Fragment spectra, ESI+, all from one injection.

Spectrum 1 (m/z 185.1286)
strong (>30%): 72.0815 [C4H10N+] 74.0971 [C4H12N+] 86.0970 [C5H12N+] 140.1073 [C8H14NO+] 185.1284 [C9H17N2O2+ (precursor)]
medium (5-30%): 57.0706 [C4H9+] 69.0704 [C5H9+] 72.0452 [C3H6NO+] 112.1125 [C7H14N+] 114.0917 [C6H12NO+] 157.1337 [C8H17N2O+]
weak (<5%): 70.0658 [C4H8N+] 143.0805 157.0847
Interpretation: Composition C9H17N2O2+; not identified further. Estimated probability 1.00. Elutes at 170 s.
Structure candidates for C9H16N2O2 [M+H]+, most likely first: 3-methyl-6-(2-methylpropyl)piperazine-2,5-dione, CC(C)CC1NC(=O)C(C)NC1=O, p=16%; 3-[(2S)-Butan-2-yl]-6-methylpiperazine-2,5-dione, CCC(C)C1NC(=O)C(C)NC1=O, p=8%; something else, p=76%

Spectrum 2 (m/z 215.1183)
strong (>30%): 187.1231 [C12H15N2+] 197.1075 [C13H13N2+] 215.1182 [C13H15N2O+ (precursor)]
medium (5-30%): 137.0711 [C7H9N2O+] 160.1123 [C11H14N+] 170.0965 [C12H12N+]
weak (<5%): 68.0501 70.0658 91.0547 109.0764 [C6H9N2+] 110.0843 124.0634 130.0654 139.0863
Interpretation: Composition C13H15N2O+; not identified further. Estimated probability 0.99. Elutes at 161 s.

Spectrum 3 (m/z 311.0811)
strong (>30%): 108.0448 [C6H6NO+] 156.0115 [C6H6NO2S+] 156.0769 [C6H10N3O2+] 311.0810 [C12H15N4O4S+ (precursor)]
medium (5-30%): 68.0502 [C4H6N+] 92.0500 [C6H6N+] 154.0612 [C6H8N3O2+] 155.0691 173.0587 218.0231 [C6H8N3O4S+] 245.1035 [C12H13N4O2+]
weak (<5%): 110.0604 [C6H8NO+] 127.0505 [C5H7N2O2+] 230.0802
Interpretation: [M+H]+, C12H14N4O4S, c1cc(N)ccc1S(=O)(=O)Nc1cc(OC)nc(OC)n1, Sulfadimethoxine [level 2] The spectrum does not separate it from Sulfadoxine (COc1ncnc(NS(=O)(=O)c2ccc(N)cc2)c1OC). Elutes at 168 s.

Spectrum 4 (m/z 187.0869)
strong (>30%): 145.0763 [C9H9N2+] 187.0871 [C11H11N2O+ (precursor)]
weak (<5%): 55.9352 88.0220 91.0549 118.0656 [C8H8N+] 128.0498 [C9H6N+] 146.0603 [C9H8NO+] 159.0922 [C10H11N2+] 160.1120 169.0769 [C11H9N2+] 170.0609 170.0967 172.1001
Interpretation: Likely formula C11H10N2O ([M+H]+, ion C11H11N2O+). Estimated probability 0.97. Elutes at 156 s.

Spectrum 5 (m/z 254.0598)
strong (>30%): 108.0448 [C6H6NO+] 156.0115 [C6H6NO2S+] 157.0761 [C10H9N2+]
medium (5-30%): 68.0501 [C4H6N+] 92.0501 [C6H6N+] 93.0578 [C6H7N+•] 99.0559 [C4H7N2O+] 130.0652 [C9H8N+] 147.0791 [C8H9N3+•] 160.0872 [C9H10N3+] 185.0709 188.0818 [C10H10N3O+] 218.0191 254.0604 [C10H12N3O3S+ (precursor)]
Interpretation: Likely formula C10H11N3O3S ([M+H]+, ion C10H12N3O3S+). Estimated probability 0.95. Elutes at 178 s.

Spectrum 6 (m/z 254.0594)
strong (>30%): 108.0449 [C6H6NO+] 122.0841 [C7H10N2+•] 156.0115 [C6H6NO2S+]
medium (5-30%): 92.0500 [C6H6N+] 93.0579 [C6H7N+•] 99.0558 [C4H7N2O+] 105.0703 [C8H9+] 147.0791 [C8H9N3+•] 159.0558 [C9H7N2O+] 160.0872 [C9H10N3+] 188.0818 [C10H10N3O+] 226.1344 237.1105 254.0620 [C10H12N3O3S+ (precursor)]
Interpretation: Likely formula C10H11N3O3S ([M+H]+, ion C10H12N3O3S+). Class: Benzene and substituted derivatives. Estimated probability 0.95. Elutes at 155 s.

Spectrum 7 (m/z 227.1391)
strong (>30%): 86.0970 [C5H12N+]
medium (5-30%): 86.0607 [C4H8NO+] 100.1125 [C6H14N+] 114.0552 [C5H8NO2+] 114.0917 [C6H12NO+] 154.1591 181.1337 [C10H17N2O+] 182.1541 199.1809 227.1393 [C11H19N2O3+ (precursor)]
weak (<5%): 70.0659 [C4H8N+] 130.0651 154.1224 198.0780
Interpretation: Likely formula C11H18N2O3 ([M+H]+, ion C11H19N2O3+). Estimated probability 0.84. Elutes at 164 s.
Structure candidates for C11H18N2O3 [M+H]+, most likely first: cyclo(L-Leu-L-4-Hyp), CC(C)CC1NC(=O)C2CC(O)CN2C1=O, p=15%; CC(C)CC1NC(=O)C2C(O)CCN2C1=O, p=11%; CCC(C)C1NC(=O)C2CC(O)CN2C1=O, p=6%; CCC(C)C1NC(=O)C2C(O)CCN2C1=O, p=4%; CC(C)CC1N=C(O)C2CCC(O)N2C1=O, p=3%; something else, p=61%

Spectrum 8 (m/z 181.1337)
strong (>30%): 153.1387 [C9H17N2+] 181.1337 [C10H17N2O+ (precursor)]
medium (5-30%): 68.0501 [C4H6N+] 70.0658 [C4H8N+] 85.0765 [C4H9N2+] 96.0812 [C6H10N+] 97.0764 [C5H9N2+] 111.0920 [C6H11N2+] 153.1024 [C8H13N2O+]
weak (<5%): 86.0607 113.0714 114.0553 124.1122 125.0713
Interpretation: Composition C10H17N2O+; not identified further. Class: Carboxylic acids and derivatives. Estimated probability 1.00. Elutes at 170 s.

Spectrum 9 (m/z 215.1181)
strong (>30%): 169.0761 [C11H9N2+] 187.1231 [C12H15N2+] 215.1180 [C13H15N2O+ (precursor)]
medium (5-30%): 160.1123 [C11H14N+] 170.0965 [C12H12N+]
weak (<5%): 68.0502 70.0659 91.0549 120.0812 121.0763 130.0656 139.0865 197.0717 197.1077
Interpretation: Composition C13H15N2O+; not identified further. Estimated probability 0.98. Elutes at 166 s.

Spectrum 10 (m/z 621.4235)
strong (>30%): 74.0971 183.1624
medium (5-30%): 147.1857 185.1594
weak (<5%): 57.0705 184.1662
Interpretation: Unassigned. Elutes at 158 s.

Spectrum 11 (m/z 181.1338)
strong (>30%): 153.1387 [C9H17N2+] 181.1337 [C10H17N2O+ (precursor)]
medium (5-30%): 68.0501 [C4H6N+] 70.0657 [C4H8N+] 85.0767 [C4H9N2+] 96.0813 [C6H10N+] 97.0765 [C5H9N2+] 111.0920 [C6H11N2+] 153.1024 [C8H13N2O+]
weak (<5%): 69.0706 86.0607 114.0554 124.1121 125.0711
Interpretation: Composition C10H17N2O+; not identified further. Estimated probability 1.00. Elutes at 176 s.

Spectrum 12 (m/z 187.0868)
strong (>30%): 144.0809 [C10H10N+] 170.0601 [C11H8NO+] 187.0868 [C11H11N2O+ (precursor)]
medium (5-30%): 132.0809 [C9H10N+] 142.0653 [C10H8N+] 159.0919 [C10H11N2+]
weak (<5%): 88.0218 115.0546 117.0698 130.0652 160.1121 169.0763 170.0941 172.0997
Interpretation: Composition C11H11N2O+; not identified further. Estimated probability 1.00. Elutes at 166 s.

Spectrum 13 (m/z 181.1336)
strong (>30%): 153.1387 [C9H17N2+] 181.1337 [C10H17N2O+ (precursor)]
medium (5-30%): 68.0501 [C4H6N+] 70.0658 [C4H8N+] 96.0813 [C6H10N+] 97.0764 [C5H9N2+] 153.1025 [C8H13N2O+]
weak (<5%): 85.0766 [C4H9N2+] 86.0606 111.0919 [C6H11N2+] 113.0712 114.0552 124.1125 [C8H14N+] 125.0712
Interpretation: Composition C10H17N2O+; not identified further. Class: Carboxylic acids and derivatives. Estimated probability 1.00. Elutes at 164 s.

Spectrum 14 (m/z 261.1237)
strong (>30%): 70.0658 [C4H8N+ pyrrolinium (proline/pyrrolidine immonium)] 136.0759 [C8H10NO+ tyrosine immonium] 261.1263 [C14H17N2O3+ (precursor)]
medium (5-30%): 86.0970 98.0605 [C5H8NO+] 107.0496 [C7H7O+ hydroxybenzyl] 120.0811 147.0444 [C9H7O2+] 154.0738 155.0817 [C7H11N2O2+ (piece *C1N=C(O)C2CCCN2C1=O)] 215.1185 233.1293 [C13H17N2O2+]
weak (<5%): 113.0714 [C5H9N2O+] 119.0497 [C8H7O+]
Interpretation: [M+H]+, C14H16N2O3, O=C1C(Cc2ccc(O)cc2)N=C(O)C2CCCN12, cyclo(tyrosyl-prolyl) [level 2]. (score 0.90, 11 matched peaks). Elutes at 176 s.

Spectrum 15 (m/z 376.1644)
strong (>30%): 231.1105 [C11H16N2NaO2+]
medium (5-30%): 70.0659 [C4H8N+] 74.0972 [C4H12N+] 144.0811 [C10H10N+] 215.0811 [C12H11N2O2+] 229.0973 [C13H13N2O2+] 303.3265 376.1646 [C20H23N3NaO3+ (precursor)]
weak (<5%): 130.0654 [C9H8N+] 145.0763 169.0769 [C11H9N2+] 188.0703 [C11H10NO2+] 245.0919 348.1708
Interpretation: Composition C20H23N3NaO3+; not identified further. Class: Carboxylic acids and derivatives. This ion alone may not settle the call. Estimated probability 0.94. Elutes at 175 s.

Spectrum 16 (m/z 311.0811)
strong (>30%): 108.0447 [C6H6NO+] 156.0115 [C6H6NO2S+] 156.0769 [C6H10N3O2+] 311.0812 [C12H15N4O4S+ (precursor)]
medium (5-30%): 68.0502 [C4H6N+] 92.0500 [C6H6N+] 155.0689 173.0581 218.0233 [C6H8N3O4S+] 245.1034 [C12H13N4O2+]
weak (<5%): 110.0605 [C6H8NO+] 144.0446 154.0613 [C6H8N3O2+] 230.0800
Interpretation: [M+H]+ of Sulfadimethoxine (C12H14N4O4S); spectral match. COc1cc(NS(=O)(=O)c2ccc(N)cc2)nc(OC)n1 The spectrum does not separate it from Sulfadoxine (COc1ncnc(NS(=O)(=O)c2ccc(N)cc2)c1OC). Elutes at 176 s.

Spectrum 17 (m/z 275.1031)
strong (>30%): 130.0501 [C5H8NO3+] 229.0974 [C13H13N2O2+] 257.0903
medium (5-30%): 69.0342 [C4H5O+] 86.0606 [C4H8NO+] 112.0397 [C5H6NO2+] 162.0549 [C9H8NO2+] 172.0398 [C10H6NO2+] 190.0496 [C10H8NO3+] 197.0708 [C12H9N2O+] 201.0652 211.1234 219.0773 [C11H11N2O3+]
weak (<5%): 84.0448 [C4H6NO+]
Interpretation: Likely formula C14H14N2O4 ([M+H]+, ion C14H15N2O4+). Estimated probability 0.97. Elutes at 167 s.

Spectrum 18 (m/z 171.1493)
strong (>30%): 72.0451 [C3H6NO+] 86.0970 [C5H12N+] 89.0715 [C3H9N2O+] 171.1493 [C9H19N2O+ (precursor)]
medium (5-30%): 55.0551 [C4H7+] 69.0705 [C5H9+] 72.0814 [C4H10N+] 75.0558 [C2H7N2O+] 83.0861 [C6H11+] 97.0652 [C6H9O+] 98.0968 [C6H12N+] 114.0918 [C6H12NO+] 126.0917 [C7H12NO+] 143.1183 [C7H15N2O+]
Interpretation: Likely formula C9H18N2O ([M+H]+, ion C9H19N2O+). Estimated probability 0.93. Elutes at 157 s.
Structure candidates for C9H18N2O [M+H]+, most likely first: 3-Cyclohexyl-1,1-dimethylurea, CN(C)C(=O)NC1CCCCC1, p=23%; something else, p=77%

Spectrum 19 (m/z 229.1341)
strong (>30%): 229.1336 [C14H17N2O+ (precursor)]
medium (5-30%): 107.0495 [C7H7O+] 122.0841 [C7H10N2+•] 123.0919 [C7H11N2+] 181.0973 199.1232 [C13H15N2+]
weak (<5%): 70.0658 135.0918 [C8H11N2+] 156.0806 [C11H10N+] 183.0922 184.0755 [C12H10NO+] 211.0886 211.1233 [C14H15N2+] 212.0706
Interpretation: Likely formula C14H16N2O ([M+H]+, ion C14H17N2O+). Estimated probability 0.93. Elutes at 161 s.
Structure candidates for C14H16N2O [M+H]+, most likely first: 2-(3,6-dimethylpyrazin-2-yl)-1-phenylethanol, Cc1cnc(C)c(CC(O)c2ccccc2)n1, p=12%; something else, p=88%

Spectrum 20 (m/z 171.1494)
strong (>30%): 72.0451 [C3H6NO+] 86.0971 [C5H12N+] 89.0715 [C3H9N2O+] 171.1493 [C9H19N2O+ (precursor)]
medium (5-30%): 55.0549 [C4H7+] 69.0706 [C5H9+] 72.0815 [C4H10N+] 83.0862 [C6H11+] 97.0654 [C6H9O+] 98.0970 [C6H12N+] 114.0917 [C6H12NO+] 126.0916 [C7H12NO+] 143.0687 144.0809
Interpretation: Likely formula C9H18N2O ([M+H]+, ion C9H19N2O+). Estimated probability 0.92. Elutes at 177 s.
Structure candidates for C9H18N2O [M+H]+, most likely first: 3-Cyclohexyl-1,1-dimethylurea, CN(C)C(=O)NC1CCCCC1, p=23%; something else, p=77%

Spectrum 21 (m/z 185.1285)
strong (>30%): 74.0971 [C4H12N+] 86.0970 [C5H12N+] 140.1071 [C8H14NO+] 185.1288 [C9H17N2O2+ (precursor)]
medium (5-30%): 57.0706 [C4H9+] 69.0705 [C5H9+] 70.0656 [C4H8N+] 72.0451 [C3H6NO+] 72.0814 [C4H10N+] 112.1125 [C7H14N+] 114.0916 [C6H12NO+] 157.1335 [C8H17N2O+]
weak (<5%): 83.0501 130.0498
Interpretation: Composition C9H17N2O2+; not identified further. Class: Carboxylic acids and derivatives. Estimated probability 1.00. Elutes at 180 s.

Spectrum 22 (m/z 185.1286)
strong (>30%): 72.0814 [C4H10N+] 74.0971 [C4H12N+] 86.0970 [C5H12N+] 185.1286 [C9H17N2O2+ (precursor)]
medium (5-30%): 57.0706 [C4H9+] 72.0452 [C3H6NO+] 86.0607 [C4H8NO+] 112.1125 [C7H14N+] 114.0917 [C6H12NO+] 140.1073 [C8H14NO+] 157.1339 [C8H17N2O+]
weak (<5%): 55.0549 69.0707 [C5H9+] 143.0816 [C6H11N2O2+]
Interpretation: Composition C9H17N2O2+; not identified further. Estimated probability 1.00. Elutes at 154 s.
Structure candidates for C9H16N2O2 [M+H]+, most likely first: 3-methyl-6-(2-methylpropyl)piperazine-2,5-dione, CC(C)CC1NC(=O)C(C)NC1=O, p=16%; 3-[(2S)-Butan-2-yl]-6-methylpiperazine-2,5-dione, CCC(C)C1NC(=O)C(C)NC1=O, p=8%; something else, p=76%

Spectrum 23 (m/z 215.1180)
strong (>30%): 187.1230 [C12H15N2+] 215.1180 [C13H15N2O+ (precursor)]
medium (5-30%): 130.0653 [C9H8N+] 137.0711 [C7H9N2O+] 160.1123 [C11H14N+] 170.0965 [C12H12N+] 198.0916 [C13H12NO+]
weak (<5%): 68.0502 70.0658 91.0547 109.0762 121.0765 139.0865 197.1080
Interpretation: Composition C13H15N2O+; not identified further. Estimated probability 0.99. Elutes at 155 s.

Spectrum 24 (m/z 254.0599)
strong (>30%): 108.0449 [C6H6NO+] 156.0116 [C6H6NO2S+]
medium (5-30%): 68.0500 [C4H6N+] 92.0501 [C6H6N+] 93.0578 [C6H7N+•] 99.0558 [C4H7N2O+] 147.0796 [C8H9N3+•] 148.0869 [C8H10N3+] 160.0873 [C9H10N3+] 188.0815 [C10H10N3O+] 254.0595 [C10H12N3O3S+ (precursor)]
weak (<5%): 110.0602 [C6H8NO+] 190.0975 236.1183
Interpretation: Likely formula C10H11N3O3S ([M+H]+, ion C10H12N3O3S+). Class: Benzene and substituted derivatives. Estimated probability 1.00. Elutes at 168 s.

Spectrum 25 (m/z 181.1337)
strong (>30%): 153.1387 [C9H17N2+] 181.1337 [C10H17N2O+ (precursor)]
medium (5-30%): 68.0501 [C4H6N+] 70.0658 [C4H8N+] 85.0766 [C4H9N2+] 96.0813 [C6H10N+] 97.0764 [C5H9N2+] 114.0553 153.1025 [C8H13N2O+]
weak (<5%): 86.0606 86.0970 111.0923 [C6H11N2+] 124.1124 [C8H14N+] 125.0716
Interpretation: Composition C10H17N2O+; not identified further. Estimated probability 1.00. Elutes at 159 s.

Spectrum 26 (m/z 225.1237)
strong (>30%): 86.0970 [C5H12N+] 94.0293 [C5H4NO+]
medium (5-30%): 69.0706 [C5H9+] 84.0815 [C5H10N+] 86.0606 [C4H8NO+] 96.0813 [C6H10N+] 97.0652 [C6H9O+] 141.0660 [C6H9N2O2+] 169.1340 [C9H17N2O+] 179.1180 [C10H15N2O+] 181.1334 [C10H17N2O+] 182.0838 197.1278 215.0819
Interpretation: Likely formula C11H16N2O3 ([M+H]+, ion C11H17N2O3+). Estimated probability 0.85. Elutes at 155 s.
Structure candidates for C11H16N2O3 [M+H]+, most likely first: 3-methyl-2-(1H-pyrrole-2-carbonylamino)pentanoic acid, CCC(C)C(NC(=O)c1ccc[nH]1)C(=O)O, p=18%; something else, p=82%

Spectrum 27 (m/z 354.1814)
strong (>30%): 74.0971 [C4H12N+] 130.0658 [C9H8N+] 223.0868 [C14H11N2O+] 308.1760 [C19H22N3O+] 354.1820 [C20H24N3O3+ (precursor)]
medium (5-30%): 70.0658 [C4H8N+] 134.0516 170.0963 [C12H12N+] 195.0917 [C13H11N2+] 209.1269 213.1018 [C13H13N2O+] 227.1181 [C14H15N2O+] 248.1381 251.1047
Interpretation: Composition C20H24N3O3+; not identified further. Estimated probability 0.99. Elutes at 173 s.

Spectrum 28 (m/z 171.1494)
strong (>30%): 72.0450 [C3H6NO+] 86.0970 [C5H12N+] 89.0715 [C3H9N2O+] 171.1493 [C9H19N2O+ (precursor)]
medium (5-30%): 55.0549 [C4H7+] 69.0705 [C5H9+] 72.0815 [C4H10N+] 83.0861 [C6H11+] 97.0651 [C6H9O+] 98.0969 [C6H12N+] 114.0919 [C6H12NO+] 126.0913 [C7H12NO+] 143.1177 [C7H15N2O+] 147.9451
Interpretation: Likely formula C9H18N2O ([M+H]+, ion C9H19N2O+). Estimated probability 0.94. Elutes at 166 s.
Structure candidates for C9H18N2O [M+H]+, most likely first: 3-Cyclohexyl-1,1-dimethylurea, CN(C)C(=O)NC1CCCCC1, p=23%; something else, p=77%

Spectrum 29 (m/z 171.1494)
strong (>30%): 72.0450 [C3H6NO+] 86.0970 [C5H12N+] 89.0715 [C3H9N2O+] 171.1491 [C9H19N2O+ (precursor)]
medium (5-30%): 55.0550 [C4H7+] 69.0705 [C5H9+] 72.0814 [C4H10N+] 83.0860 [C6H11+] 97.0650 [C6H9O+] 98.0968 [C6H12N+] 114.0918 [C6H12NO+] 126.0915 [C7H12NO+] 143.1181 [C7H15N2O+] 147.9449
Interpretation: Likely formula C9H18N2O ([M+H]+, ion C9H19N2O+). Estimated probability 0.93. Elutes at 172 s.
Structure candidates for C9H18N2O [M+H]+, most likely first: 3-Cyclohexyl-1,1-dimethylurea, CN(C)C(=O)NC1CCCCC1, p=23%; something else, p=77%

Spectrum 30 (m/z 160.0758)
strong (>30%): 160.0758 [C10H10NO+ (precursor)]
medium (5-30%): 118.0654 [C8H8N+] 132.0446 [C8H6NO+] 132.0809 [C9H10N+] 142.0653 [C10H8N+]
weak (<5%): 113.9639 115.0544 [C9H7+] 117.0575 131.9746 145.0527
Interpretation: Composition C10H10NO+; not identified further. Estimated probability 1.00. Elutes at 163 s.

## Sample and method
Source: Bacillus subtilis
Study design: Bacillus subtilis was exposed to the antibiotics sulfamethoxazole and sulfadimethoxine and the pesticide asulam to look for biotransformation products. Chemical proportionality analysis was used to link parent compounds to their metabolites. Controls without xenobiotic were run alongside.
Sample metadata: treatment: sulfadimethoxine
Dataset: ChemProp2-Xenobiotic Metabolism
Keywords: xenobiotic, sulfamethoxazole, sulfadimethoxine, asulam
